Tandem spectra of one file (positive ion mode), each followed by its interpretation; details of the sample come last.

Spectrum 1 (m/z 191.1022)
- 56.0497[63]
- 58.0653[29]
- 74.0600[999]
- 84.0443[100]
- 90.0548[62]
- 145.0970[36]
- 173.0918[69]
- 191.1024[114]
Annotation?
Composition C7H15N2O4+; not identified further. Likely class: Carboxylic acids and derivatives. RT 2.0 min.
Fragment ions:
  56.0497 = C3H6N+ (loss of C4H9NO4)
  74.0600 = C3H8NO+ (loss of C4H7NO3)
  84.0443 = C4H6NO+ (loss of C3H9NO3)
  90.0548 = C3H8NO2+ (loss of C4H7NO2)
  173.0918 = C7H13N2O3+ (loss of H2O)
  191.1024 = precursor

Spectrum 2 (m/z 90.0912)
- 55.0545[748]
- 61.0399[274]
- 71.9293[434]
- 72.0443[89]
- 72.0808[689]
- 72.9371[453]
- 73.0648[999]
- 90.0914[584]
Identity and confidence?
Likely formula C4H11NO ([M+H]+, ion C4H12NO+). RT 2.0 min.
Ranked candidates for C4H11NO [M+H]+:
  4-Amino-1-butanol, NCCCCO, p=0.24
  2-Amino-2-methylpropan-1-ol, CC(C)(N)CO, p=0.04
  not listed, p=0.72
Fragment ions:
  55.0545 = C4H7+ (loss of H2O + NH3)
  72.0808 = C4H10N+ (loss of H2O)
  73.0648 = C4H9O+ (loss of NH3)
  90.0914 = precursor

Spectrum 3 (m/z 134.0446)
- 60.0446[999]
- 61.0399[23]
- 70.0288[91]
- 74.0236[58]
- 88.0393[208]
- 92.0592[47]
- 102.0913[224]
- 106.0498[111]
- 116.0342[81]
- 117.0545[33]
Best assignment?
Likely formula C4H7NO4 ([M+H]+, ion C4H8NO4+). Likely class: Carboxylic acids and derivatives. RT 2.0 min.
Ranked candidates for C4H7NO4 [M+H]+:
  2-formamido-3-hydroxypropanoic acid, O=CNC(CO)C(=O)O (in silico), p=0.07
  2-amino-3-formyloxypropanoic acid, NC(COC=O)C(=O)O, p=0.06
  3-amino-4-hydroxy-2-oxobutanoic acid, NC(CO)C(=O)C(=O)O, p=0.05
  not listed, p=0.82
Fragment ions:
  60.0446 = C2H6NO+ (loss of C2H2O3)
  70.0288 = C3H4NO+ (loss of CH2O2 + H2O)
  74.0236 = C2H4NO2+ (loss of C2H4O2)
  88.0393 = C3H6NO2+ (loss of CH2O2)
  106.0498 = C3H8NO3+ (loss of CO)
  116.0342 = C4H6NO3+ (loss of H2O)

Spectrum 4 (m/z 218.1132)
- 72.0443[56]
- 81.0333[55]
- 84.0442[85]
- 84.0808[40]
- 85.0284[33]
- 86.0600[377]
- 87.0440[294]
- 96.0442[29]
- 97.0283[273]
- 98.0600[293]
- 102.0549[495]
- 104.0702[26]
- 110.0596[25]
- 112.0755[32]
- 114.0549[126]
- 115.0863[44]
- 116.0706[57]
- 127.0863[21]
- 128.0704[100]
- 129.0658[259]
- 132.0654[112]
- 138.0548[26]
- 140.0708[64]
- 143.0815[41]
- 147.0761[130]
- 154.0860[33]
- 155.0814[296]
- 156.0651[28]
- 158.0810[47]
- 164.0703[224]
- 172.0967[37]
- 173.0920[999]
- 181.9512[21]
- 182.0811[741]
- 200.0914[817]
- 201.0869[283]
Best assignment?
Likely formula C8H15N3O4 ([M+H]+, ion C8H16N3O4+). RT 2.0 min.
Fragment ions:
  72.0443 = C3H6NO+ (loss of C5H10N2O3)
  81.0333 = C5H5O+ (loss of C3H11N3O3)
  84.0442 = C4H6NO+ (loss of C4H10N2O3)
  86.0600 = C4H8NO+ (loss of C4H8N2O3)
  87.0440 = C4H7O2+ (loss of C4H9N3O2)
  97.0283 = C5H5O2+ (loss of C3H11N3O2)
  98.0600 = C5H8NO+ (loss of C3H8N2O3)
  102.0549 = C4H8NO2+ (loss of C4H8N2O2)
  114.0549 = C5H8NO2+ (loss of C3H8N2O2)
  115.0863 = C5H11N2O+ (loss of C3H5NO3)
  116.0706 = C5H10NO2+ (loss of C3H6N2O2)
  128.0704 = C6H10NO2+ (loss of C2H6N2O2)
  129.0658 = C5H9N2O2+ (loss of C3H7NO2)
  132.0654 = C5H10NO3+ (loss of C3H6N2O)
  140.0708 = C7H10NO2+ (loss of CH6N2O2)
  143.0815 = C6H11N2O2+ (loss of C2H5NO2)
  147.0761 = C5H11N2O3+ (loss of C3H5NO)
  155.0814 = C7H11N2O2+ (loss of CH5NO2)
  158.0810 = C7H12NO3+ (loss of CH4N2O)
  173.0920 = C7H13N2O3+ (loss of CH3NO)
  201.0869 = C8H13N2O4+ (loss of NH3)

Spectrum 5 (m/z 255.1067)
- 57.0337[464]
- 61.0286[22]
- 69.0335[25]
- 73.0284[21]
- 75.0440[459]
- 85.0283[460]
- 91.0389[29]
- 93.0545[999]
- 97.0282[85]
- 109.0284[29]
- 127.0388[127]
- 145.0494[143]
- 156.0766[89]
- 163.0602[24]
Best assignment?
Likely formula C9H18O8 ([M+H]+, ion C9H19O8+). RT 2.0 min.
Ranked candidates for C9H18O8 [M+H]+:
  OCC(O)COC1OC(CO)C(O)C(O)C1O, p=0.30
  2-(alpha-galactosyl)glycerol, OCC(CO)OC1OC(CO)C(O)C(O)C1O, p=0.23
  OCC(CO)OC1(O)COC(CO)C(O)C1O, p=0.05
  not listed, p=0.42
Fragment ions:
  57.0337 = C3H5O+ (loss of C6H14O7)
  75.0440 = C3H7O2+ (loss of C6H12O6)
  85.0283 = C4H5O2+ (loss of C5H14O6)
  93.0545 = C3H9O3+ (loss of C6H10O5)
  97.0282 = C5H5O2+ (loss of C4H14O6)
  127.0388 = C6H7O3+ (loss of C3H12O5)
  145.0494 = C6H9O4+ (loss of C3H10O4)

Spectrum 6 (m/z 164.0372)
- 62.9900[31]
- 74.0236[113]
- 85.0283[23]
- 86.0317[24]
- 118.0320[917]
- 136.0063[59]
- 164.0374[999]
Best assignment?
Composition C5H10NO3S+; not identified further. Likely class: Carboxylic acids and derivatives. RT 2.0 min.
Fragment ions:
  74.0236 = C2H4NO2+ (loss of C3H6OS)
  118.0320 = C4H8NOS+ (loss of CH2O2)
  136.0063 = C3H6NO3S+ (loss of C2H4)
  164.0374 = precursor

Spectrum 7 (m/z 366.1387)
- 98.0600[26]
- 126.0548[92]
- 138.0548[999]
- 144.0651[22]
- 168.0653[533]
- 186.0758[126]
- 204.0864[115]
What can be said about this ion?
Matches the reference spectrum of Gal.beta.1-4GlcNAc. Formula C14H25NO11, ion [M+H-H2O]+, structure C(C)(=O)NC1C(O)OC(CO)C(OC2OC(CO)C(O)C(O)C2O)C1O. Regioisomers cannot be ruled out by MS2. Compound class: Organic oxygen compounds / Organooxygen compounds. RT 2.0 min.
Fragment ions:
  126.0548 = C6H8NO2+
  138.0548 = C7H8NO2+
  144.0651 = C6H10NO3+
  168.0653 = C8H10NO3+ (loss of C6H14O7)
  186.0758 = C8H12NO4+ (loss of C6H12O6)
  204.0864 = C8H14NO5+ (loss of C6H10O5)

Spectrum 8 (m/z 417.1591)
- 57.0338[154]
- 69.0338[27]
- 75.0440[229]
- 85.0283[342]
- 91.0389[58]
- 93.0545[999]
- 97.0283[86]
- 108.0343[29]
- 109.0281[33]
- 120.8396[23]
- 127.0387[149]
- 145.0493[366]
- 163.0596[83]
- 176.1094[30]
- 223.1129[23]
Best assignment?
Likely formula C15H28O13 ([M+H]+, ion C15H29O13+). Likely class: Glycerolipids. RT 2.1 min.
Fragment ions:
  57.0338 = C3H5O+
  75.0440 = C3H7O2+
  85.0283 = C4H5O2+
  91.0389 = C3H7O3+
  93.0545 = C3H9O3+
  97.0283 = C5H5O2+
  127.0387 = C6H7O3+
  145.0493 = C6H9O4+
  163.0596 = C6H11O5+

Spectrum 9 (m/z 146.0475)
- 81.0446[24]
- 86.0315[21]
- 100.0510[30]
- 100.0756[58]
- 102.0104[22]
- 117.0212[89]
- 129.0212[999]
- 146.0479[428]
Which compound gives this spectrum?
Likely formula C5H8ClN3 ([M+H]+, ion C5H9ClN3+). RT 2.1 min.
Ranked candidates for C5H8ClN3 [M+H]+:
  2-(4-chloro-1H-imidazol-5-yl)ethanamine, NCCc1[nH]cnc1Cl, p=0.13
  not listed, p=0.87
Fragment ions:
  117.0212 = C4H6ClN2+ (loss of CH3N)
  129.0212 = C5H6ClN2+ (loss of NH3)
  146.0479 = precursor

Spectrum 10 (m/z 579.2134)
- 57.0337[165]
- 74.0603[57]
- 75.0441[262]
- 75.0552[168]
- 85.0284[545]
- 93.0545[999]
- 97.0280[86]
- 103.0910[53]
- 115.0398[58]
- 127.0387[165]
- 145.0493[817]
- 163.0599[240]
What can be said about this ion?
Composition C21H39O18+; not identified further. Likely class: Glycerolipids. RT 2.1 min.
Fragment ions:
  57.0337 = C3H5O+
  75.0441 = C3H7O2+
  85.0284 = C4H5O2+
  93.0545 = C3H9O3+
  97.0280 = C5H5O2+
  115.0398 = C5H7O3+
  127.0387 = C6H7O3+
  145.0493 = C6H9O4+
  163.0599 = C6H11O5+

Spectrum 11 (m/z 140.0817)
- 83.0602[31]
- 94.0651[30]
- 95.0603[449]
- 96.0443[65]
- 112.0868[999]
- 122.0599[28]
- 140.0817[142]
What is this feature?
Likely formula C6H9N3O ([M+H]+, ion C6H10N3O+). RT 2.1 min.
Ranked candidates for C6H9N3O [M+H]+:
  N-[2-(1H-imidazol-5-yl)ethyl]formamide, O=CNCCc1cnc[nH]1, p=0.46
  not listed, p=0.54
Fragment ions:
  95.0603 = C5H7N2+ (loss of CH3NO)
  96.0443 = C5H6NO+ (loss of CH4N2)
  112.0868 = C5H10N3+ (loss of CO)
  140.0817 = precursor

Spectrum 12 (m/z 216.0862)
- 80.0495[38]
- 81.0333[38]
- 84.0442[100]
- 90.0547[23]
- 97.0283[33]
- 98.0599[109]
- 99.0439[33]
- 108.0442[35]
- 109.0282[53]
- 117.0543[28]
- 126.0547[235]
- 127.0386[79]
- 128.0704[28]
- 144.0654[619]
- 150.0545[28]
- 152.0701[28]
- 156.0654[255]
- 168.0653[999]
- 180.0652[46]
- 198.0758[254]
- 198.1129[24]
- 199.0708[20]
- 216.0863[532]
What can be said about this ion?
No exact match. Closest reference: N-acetylglucosamine, CC(=O)NC1C(O)OC(CO)C(O)C1O ([M+H-2H2O]+ 186.0761), shifted by +30.0106 (+CH2O). (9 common, 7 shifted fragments) Ion formula C9H14NO5+. RT 2.1 min.
Fragment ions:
  80.0495 = C5H6N+ (loss of C4H8O5)
  81.0333 = C5H5O+ (loss of C4H9NO4)
  84.0442 = C4H6NO+ (loss of C5H8O4)
  90.0547 = C3H8NO2+ (loss of C6H6O3)
  97.0283 = C5H5O2+ (loss of C4H9NO3)
  98.0599 = C5H8NO+ (loss of C4H6O4)
  99.0439 = C5H7O2+ (loss of C4H7NO3)
  108.0442 = C6H6NO+ (loss of C3H8O4)
  109.0282 = C6H5O2+ (loss of C3H9NO3)
  126.0547 = C6H8NO2+ (loss of C3H6O3)
  127.0386 = C6H7O3+ (loss of C3H7NO2)
  128.0704 = C6H10NO2+ (loss of C3H4O3)
  144.0654 = C6H10NO3+ (loss of C3H4O2)
  156.0654 = C7H10NO3+ (loss of C2H4O2)
  168.0653 = C8H10NO3+ (loss of CH4O2)
  198.0758 = C9H12NO4+ (loss of H2O)
  216.0863 = precursor

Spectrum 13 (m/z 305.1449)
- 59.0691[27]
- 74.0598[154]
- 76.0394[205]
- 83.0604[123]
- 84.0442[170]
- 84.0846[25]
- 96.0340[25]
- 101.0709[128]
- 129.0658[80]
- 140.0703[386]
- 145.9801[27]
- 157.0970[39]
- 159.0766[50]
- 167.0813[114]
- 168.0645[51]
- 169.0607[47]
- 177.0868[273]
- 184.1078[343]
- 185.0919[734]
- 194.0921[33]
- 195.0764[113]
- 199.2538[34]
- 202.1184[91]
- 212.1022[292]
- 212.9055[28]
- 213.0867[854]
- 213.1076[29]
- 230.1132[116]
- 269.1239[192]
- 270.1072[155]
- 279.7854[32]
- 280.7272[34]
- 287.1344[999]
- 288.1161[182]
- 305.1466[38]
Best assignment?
Likely formula C11H20N4O6 ([M+H]+, ion C11H21N4O6+). Likely class: Carboxylic acids and derivatives. RT 2.2 min.
Ranked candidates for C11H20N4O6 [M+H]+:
  Gln-Thr-Gly, CC(O)C(NC(=O)C(N)CCC(N)=O)C(=O)NCC(=O)O, p=0.44
  not listed, p=0.56
Fragment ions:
  74.0598 = C3H8NO+
  76.0394 = C2H6NO2+
  83.0604 = C4H7N2+
  84.0442 = C4H6NO+
  101.0709 = C4H9N2O+
  129.0658 = C5H9N2O2+ (loss of C6H12N2O4)
  140.0703 = C7H10NO2+ (loss of C4H11N3O4)
  159.0766 = C6H11N2O3+ (loss of C5H10N2O3)
  167.0813 = C8H11N2O2+ (loss of C3H10N2O4)
  168.0645 = C8H10NO3+ (loss of C3H11N3O3)
  169.0607 = C7H9N2O3+ (loss of C4H12N2O3)
  177.0868 = C6H13N2O4+ (loss of C5H8N2O2)
  184.1078 = C8H14N3O2+ (loss of C3H7NO4)
  185.0919 = C8H13N2O3+ (loss of C3H8N2O3)
  195.0764 = C9H11N2O3+ (loss of C2H10N2O3)
  202.1184 = C8H16N3O3+ (loss of C3H5NO3)
  212.1022 = C9H14N3O3+ (loss of C2H7NO3)
  213.0867 = C9H13N2O4+ (loss of C2H8N2O2)
  230.1132 = C9H16N3O4+ (loss of C2H5NO2)
  269.1239 = C11H17N4O4+ (loss of 2 H2O)
  270.1072 = C11H16N3O5+ (loss of H2O + NH3)
  287.1344 = C11H19N4O5+ (loss of H2O)
  305.1466 = precursor

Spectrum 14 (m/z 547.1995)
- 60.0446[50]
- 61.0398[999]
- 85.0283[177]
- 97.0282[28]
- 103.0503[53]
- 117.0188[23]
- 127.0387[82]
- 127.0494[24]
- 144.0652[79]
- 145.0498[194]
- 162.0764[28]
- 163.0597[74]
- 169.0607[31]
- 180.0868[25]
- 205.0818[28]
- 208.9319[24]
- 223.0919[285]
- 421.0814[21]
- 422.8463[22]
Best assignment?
Composition C19H35N2O16+; not identified further. Likely class: Organooxygen compounds. RT 2.3 min.
Fragment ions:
  60.0446 = C2H6NO+
  85.0283 = C4H5O2+
  103.0503 = C3H7N2O2+
  127.0387 = C6H7O3+
  144.0652 = C6H10NO3+
  145.0498 = C6H9O4+
  163.0597 = C6H11O5+
  223.0919 = C7H15N2O6+

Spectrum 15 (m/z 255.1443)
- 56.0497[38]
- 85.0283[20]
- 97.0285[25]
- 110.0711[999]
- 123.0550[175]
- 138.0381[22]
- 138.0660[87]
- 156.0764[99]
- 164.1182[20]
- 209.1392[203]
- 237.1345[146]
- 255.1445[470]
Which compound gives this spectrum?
Tentative: histidyl-dl-valine (C11H18N4O3, [M+H]+), CC(C)C(NC(=O)C(N)Cc1c[nH]cn1)C(=O)O, or a close isomer. Belongs to Carboxylic acids and derivatives. RT 2.3 min.
Fragment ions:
  85.0283 = C4H5O2+ (loss of C7H14N4O)
  110.0711 = C5H8N3+ (loss of C6H11NO3)
  138.0660 = C6H8N3O+ (loss of C5H11NO2)
  156.0764 = C6H10N3O2+ (loss of C5H9NO)
  164.1182 = C9H14N3+ (loss of C2H5NO3)
  209.1392 = C10H17N4O+ (loss of CH2O2)
  237.1345 = C11H17N4O2+ (loss of H2O)
  255.1445 = precursor

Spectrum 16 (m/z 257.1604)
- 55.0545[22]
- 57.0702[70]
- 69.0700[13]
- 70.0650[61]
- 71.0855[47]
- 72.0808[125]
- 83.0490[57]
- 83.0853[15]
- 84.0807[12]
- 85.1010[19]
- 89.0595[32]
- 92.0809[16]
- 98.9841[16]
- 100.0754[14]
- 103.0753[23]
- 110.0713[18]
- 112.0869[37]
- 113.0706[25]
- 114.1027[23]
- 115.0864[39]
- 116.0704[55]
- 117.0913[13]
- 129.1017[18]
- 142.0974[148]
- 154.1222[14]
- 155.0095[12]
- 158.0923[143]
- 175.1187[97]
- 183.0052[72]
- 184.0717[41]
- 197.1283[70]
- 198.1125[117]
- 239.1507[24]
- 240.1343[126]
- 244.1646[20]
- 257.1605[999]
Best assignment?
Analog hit: C4:0 N-Acyl Arginine | CCCC(=O)NC(CCCN=C(N)N)C(=O)O | [M+H]+ | delta +12.0000 | +C. (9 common, 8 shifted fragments) That gives C11H20N4O3 ([M+H]+). The formula is firmer than the structure. RT 2.3 min.
Fragment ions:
  70.0650 = C4H8N+ (loss of C7H13N3O3)
  72.0808 = C4H10N+ (loss of C7H11N3O3)
  83.0490 = C5H7O+ (loss of C6H14N4O2)
  84.0807 = C5H10N+ (loss of C6H11N3O3)
  100.0754 = C5H10NO+ (loss of C6H11N3O2)
  112.0869 = C5H10N3+ (loss of C6H11NO3)
  113.0706 = C5H9N2O+ (loss of C6H12N2O2)
  114.1027 = C5H12N3+ (loss of C6H9NO3)
  115.0864 = C5H11N2O+ (loss of C6H10N2O2)
  116.0704 = C5H10NO2+ (loss of C6H11N3O)
  142.0974 = C6H12N3O+ (loss of C5H9NO2)
  154.1222 = C9H16NO+ (loss of C2H5N3O2)
  158.0923 = C6H12N3O2+ (loss of C5H9NO)
  175.1187 = C6H15N4O2+ (loss of C5H6O)
  197.1283 = C10H17N2O2+ (loss of CH4N2O)
  198.1125 = C10H16NO3+ (loss of CH5N3)
  239.1507 = C11H19N4O2+ (loss of H2O)
  240.1343 = C11H18N3O3+ (loss of NH3)
  257.1605 = precursor

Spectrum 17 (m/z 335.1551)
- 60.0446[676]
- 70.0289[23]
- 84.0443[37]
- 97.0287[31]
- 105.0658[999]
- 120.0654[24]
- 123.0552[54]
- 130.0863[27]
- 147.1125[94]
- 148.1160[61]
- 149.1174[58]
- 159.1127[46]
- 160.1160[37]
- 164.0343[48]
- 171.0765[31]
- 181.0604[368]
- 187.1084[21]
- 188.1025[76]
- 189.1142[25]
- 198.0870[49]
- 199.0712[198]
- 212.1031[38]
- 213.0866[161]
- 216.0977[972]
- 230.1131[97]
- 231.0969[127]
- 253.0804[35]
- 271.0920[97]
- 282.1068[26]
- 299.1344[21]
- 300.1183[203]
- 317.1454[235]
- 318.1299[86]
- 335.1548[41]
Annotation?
Likely formula C12H22N4O7 ([M+H]+, ion C12H23N4O7+). RT 2.3 min.
Ranked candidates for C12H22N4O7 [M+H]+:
  Ser-Gln-Thr, CC(O)C(NC(=O)C(CCC(N)=O)NC(=O)C(N)CO)C(=O)O, p=0.47
  not listed, p=0.53
Fragment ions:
  60.0446 = C2H6NO+
  105.0658 = C3H9N2O2+
  123.0552 = C6H7N2O+
  147.1125 = C6H15N2O2+ (loss of C6H8N2O5)
  149.1174 = C7H17O3+ (loss of C5H6N4O4)
  159.1127 = C7H15N2O2+ (loss of C5H8N2O5)
  164.0343 = C8H6NO3+ (loss of C4H17N3O4)
  181.0604 = C8H9N2O3+ (loss of C4H14N2O4)
  188.1025 = C7H14N3O3+ (loss of C5H9NO4)
  198.0870 = C8H12N3O3+ (loss of C4H11NO4)
  199.0712 = C8H11N2O4+ (loss of C4H12N2O3)
  213.0866 = C9H13N2O4+ (loss of C3H10N2O3)
  216.0977 = C8H14N3O4+ (loss of C4H9NO3)
  230.1131 = C9H16N3O4+ (loss of C3H7NO3)
  231.0969 = C9H15N2O5+ (loss of C3H8N2O2)
  271.0920 = C11H15N2O6+ (loss of CH8N2O)
  300.1183 = C12H18N3O6+ (loss of H2O + NH3)
  317.1454 = C12H21N4O6+ (loss of H2O)
  318.1299 = C12H20N3O7+ (loss of NH3)
  335.1548 = precursor

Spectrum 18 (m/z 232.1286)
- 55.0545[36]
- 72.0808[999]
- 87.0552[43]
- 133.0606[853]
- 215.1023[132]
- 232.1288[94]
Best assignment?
Composition C9H18N3O4+; not identified further. Likely class: Carboxylic acids and derivatives. RT 2.3 min.
Fragment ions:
  72.0808 = C4H10N+ (loss of C5H8N2O4)
  87.0552 = C3H7N2O+ (loss of C6H11NO3)
  133.0606 = C4H9N2O3+ (loss of C5H9NO)
  215.1023 = C9H15N2O4+ (loss of NH3)
  232.1288 = precursor

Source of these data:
Source: Homo sapiens
Method: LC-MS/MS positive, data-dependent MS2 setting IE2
Material: vaginal fluid
Dataset: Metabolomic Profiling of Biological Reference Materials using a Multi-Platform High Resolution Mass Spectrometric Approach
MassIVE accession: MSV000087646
